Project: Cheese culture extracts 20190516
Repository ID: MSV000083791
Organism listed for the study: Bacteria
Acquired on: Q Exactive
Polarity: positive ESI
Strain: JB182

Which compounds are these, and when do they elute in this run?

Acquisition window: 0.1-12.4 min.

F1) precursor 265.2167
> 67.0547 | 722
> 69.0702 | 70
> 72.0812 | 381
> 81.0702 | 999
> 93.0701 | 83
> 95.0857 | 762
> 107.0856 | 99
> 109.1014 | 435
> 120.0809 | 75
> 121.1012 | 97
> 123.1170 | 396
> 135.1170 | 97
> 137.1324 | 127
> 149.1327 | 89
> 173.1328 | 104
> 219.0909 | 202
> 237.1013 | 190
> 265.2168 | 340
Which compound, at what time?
Composition C17H29O2+; not identified further. Likely class: Fatty Acyls. RT 6.1 min.
Assigned peaks: 67.0547 = C5H7+ | 69.0702 = C5H9+ | 81.0702 = C6H9+ | 93.0701 = C7H9+ | 95.0857 = C7H11+ | 107.0856 = C8H11+ | 109.1014 = C8H13+ | 121.1012 = C9H13+ | 123.1170 = C9H15+ | 135.1170 = C10H15+ | 137.1324 = C10H17+ | 149.1327 = C11H17+ | 265.2168 = precursor

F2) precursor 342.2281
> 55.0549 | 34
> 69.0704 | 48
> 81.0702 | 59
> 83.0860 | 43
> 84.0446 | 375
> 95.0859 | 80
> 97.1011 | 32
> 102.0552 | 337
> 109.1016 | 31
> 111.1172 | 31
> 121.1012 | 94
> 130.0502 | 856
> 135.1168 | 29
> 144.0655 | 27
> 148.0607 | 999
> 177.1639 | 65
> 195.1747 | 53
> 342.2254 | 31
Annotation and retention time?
Composition C18H32NO5+; not identified further. Likely class: Carboxylic acids and derivatives. RT 5.5 min.
Assigned peaks: 69.0704 = C5H9+ | 81.0702 = C6H9+ | 83.0860 = C6H11+ | 84.0446 = C4H6NO+ | 95.0859 = C7H11+ | 102.0552 = C4H8NO2+ | 121.1012 = C9H13+ | 130.0502 = C5H8NO3+ | 148.0607 = C5H10NO4+ | 177.1639 = C13H21+ | 195.1747 = C13H23O+ | 342.2254 = precursor

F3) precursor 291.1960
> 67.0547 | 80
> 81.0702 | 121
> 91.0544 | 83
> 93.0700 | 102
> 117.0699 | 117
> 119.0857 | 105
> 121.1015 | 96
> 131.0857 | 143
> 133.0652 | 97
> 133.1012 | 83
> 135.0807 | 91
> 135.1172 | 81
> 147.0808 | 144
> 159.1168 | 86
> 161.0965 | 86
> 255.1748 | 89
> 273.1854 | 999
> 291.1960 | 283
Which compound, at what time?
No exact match. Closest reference: Prostaglandin A1, CCCCCC(O)C=CC1C=CC(=O)C1CCCCCCC(=O)O ([M+H-H2O]+ 319.2268), shifted by -28.0313 (-C2H4). 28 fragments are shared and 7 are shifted. Ion formula C18H27O3+. Treat the relationship as a lead only. RT 5.7 min.
Assigned peaks: 67.0547 = C5H7+ | 81.0702 = C6H9+ | 91.0544 = C7H7+ | 93.0700 = C7H9+ | 117.0699 = C9H9+ | 119.0857 = C9H11+ | 131.0857 = C10H11+ | 133.0652 = C9H9O+ | 133.1012 = C10H13+ | 135.0807 = C9H11O+ | 147.0808 = C10H11O+ | 159.1168 = C12H15+ | 161.0965 = C11H13O+ | 255.1748 = C18H23O+ loss of 2 H2O | 273.1854 = C18H25O2+ loss of H2O | 291.1960 = precursor

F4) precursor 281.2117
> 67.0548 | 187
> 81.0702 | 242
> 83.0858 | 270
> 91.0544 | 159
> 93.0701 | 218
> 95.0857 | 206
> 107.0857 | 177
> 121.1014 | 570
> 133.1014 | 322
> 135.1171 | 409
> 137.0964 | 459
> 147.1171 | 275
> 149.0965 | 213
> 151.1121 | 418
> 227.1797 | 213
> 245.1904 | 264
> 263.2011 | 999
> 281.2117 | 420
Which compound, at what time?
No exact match. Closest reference: FA 18:2;O3 ([M+H-2H2O]+ 293.2111), shifted by -12.0000 (-C). 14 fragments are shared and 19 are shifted. That gives C17H29O3+. Treat the relationship as a lead only. RT 5.9 min.
Assigned peaks: 67.0548 = C5H7+ | 81.0702 = C6H9+ | 83.0858 = C6H11+ | 91.0544 = C7H7+ | 93.0701 = C7H9+ | 95.0857 = C7H11+ | 107.0857 = C8H11+ | 121.1014 = C9H13+ | 133.1014 = C10H13+ | 135.1171 = C10H15+ | 137.0964 = C9H13O+ | 147.1171 = C11H15+ | 149.0965 = C10H13O+ | 151.1121 = C10H15O+ | 227.1797 = C17H23+ loss of 3 H2O | 245.1904 = C17H25O+ loss of 2 H2O | 263.2011 = C17H27O2+ loss of H2O | 281.2117 = precursor

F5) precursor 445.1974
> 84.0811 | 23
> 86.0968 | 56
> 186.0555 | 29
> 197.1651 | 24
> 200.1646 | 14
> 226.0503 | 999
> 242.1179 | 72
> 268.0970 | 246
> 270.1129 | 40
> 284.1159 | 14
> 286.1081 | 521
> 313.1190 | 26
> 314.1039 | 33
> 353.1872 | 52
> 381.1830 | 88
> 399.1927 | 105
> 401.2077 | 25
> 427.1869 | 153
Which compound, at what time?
Ion C23H29N2O7+, likely [M+H]+ of C23H28N2O7; structure open. Likely class: Carboxylic acids and derivatives. RT 5.6 min.
Assigned peaks: 86.0968 = C5H12N+ | 226.0503 = C13H8NO3+ | 242.1179 = C15H16NO2+ | 268.0970 = C16H14NO3+ | 286.1081 = C16H16NO4+ | 353.1872 = C21H25N2O3+ loss of C2H4O4 | 381.1830 = C22H25N2O4+ loss of CH2O2 + H2O | 399.1927 = C22H27N2O5+ loss of CH2O2 | 427.1869 = C23H27N2O6+ loss of H2O

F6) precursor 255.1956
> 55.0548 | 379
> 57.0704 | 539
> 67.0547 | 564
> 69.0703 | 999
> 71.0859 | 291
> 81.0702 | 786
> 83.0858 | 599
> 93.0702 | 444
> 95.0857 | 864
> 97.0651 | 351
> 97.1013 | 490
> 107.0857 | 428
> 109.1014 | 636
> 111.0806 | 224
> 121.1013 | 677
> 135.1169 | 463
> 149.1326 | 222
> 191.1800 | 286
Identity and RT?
Composition C15H27O3+; not identified further. RT 5.6 min.
Assigned peaks: 55.0548 = C4H7+ | 57.0704 = C4H9+ | 67.0547 = C5H7+ | 69.0703 = C5H9+ | 71.0859 = C5H11+ | 81.0702 = C6H9+ | 83.0858 = C6H11+ | 93.0702 = C7H9+ | 95.0857 = C7H11+ | 97.0651 = C6H9O+ | 97.1013 = C7H13+ | 107.0857 = C8H11+ | 109.1014 = C8H13+ | 111.0806 = C7H11O+ | 121.1013 = C9H13+ | 135.1169 = C10H15+ | 149.1326 = C11H17+ | 191.1800 = C14H23+ loss of CH2O2 + H2O

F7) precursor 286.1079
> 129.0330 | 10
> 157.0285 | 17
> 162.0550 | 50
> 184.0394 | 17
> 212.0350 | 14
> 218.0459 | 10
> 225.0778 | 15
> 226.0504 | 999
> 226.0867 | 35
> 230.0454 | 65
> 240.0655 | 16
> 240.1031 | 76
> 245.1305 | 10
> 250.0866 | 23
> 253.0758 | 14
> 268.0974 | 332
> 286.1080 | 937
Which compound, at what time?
Ion C16H16NO4+, likely [M+H]+ of C16H15NO4; structure open. RT 6.3 min.
Assigned peaks: 162.0550 = C9H8NO2+ | 226.0504 = C13H8NO3+ loss of C3H8O | 230.0454 = C12H8NO4+ loss of C4H8 | 240.1031 = C15H14NO2+ loss of CH2O2 | 268.0974 = C16H14NO3+ loss of H2O | 286.1080 = precursor

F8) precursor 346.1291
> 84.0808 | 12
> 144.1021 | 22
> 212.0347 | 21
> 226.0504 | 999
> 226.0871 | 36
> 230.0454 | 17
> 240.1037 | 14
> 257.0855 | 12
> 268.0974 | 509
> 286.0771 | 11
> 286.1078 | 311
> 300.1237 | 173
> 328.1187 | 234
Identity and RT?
Ion C18H20NO6+, likely [M+H]+ of C18H19NO6; structure open. RT 6.0 min.
Assigned peaks: 226.0504 = C13H8NO3+ | 268.0974 = C16H14NO3+ loss of C2H6O3 | 286.1078 = C16H16NO4+ loss of C2H4O2 | 300.1237 = C17H18NO4+ loss of CH2O2 | 328.1187 = C18H18NO5+ loss of H2O
Chance of each structure for C18H19NO6 [M+H]+: CCCCN1C(=O)C(=O)C2=C(C)OC3(O)c4ccccc4C(O)(O)C213 37% | none of these 63%
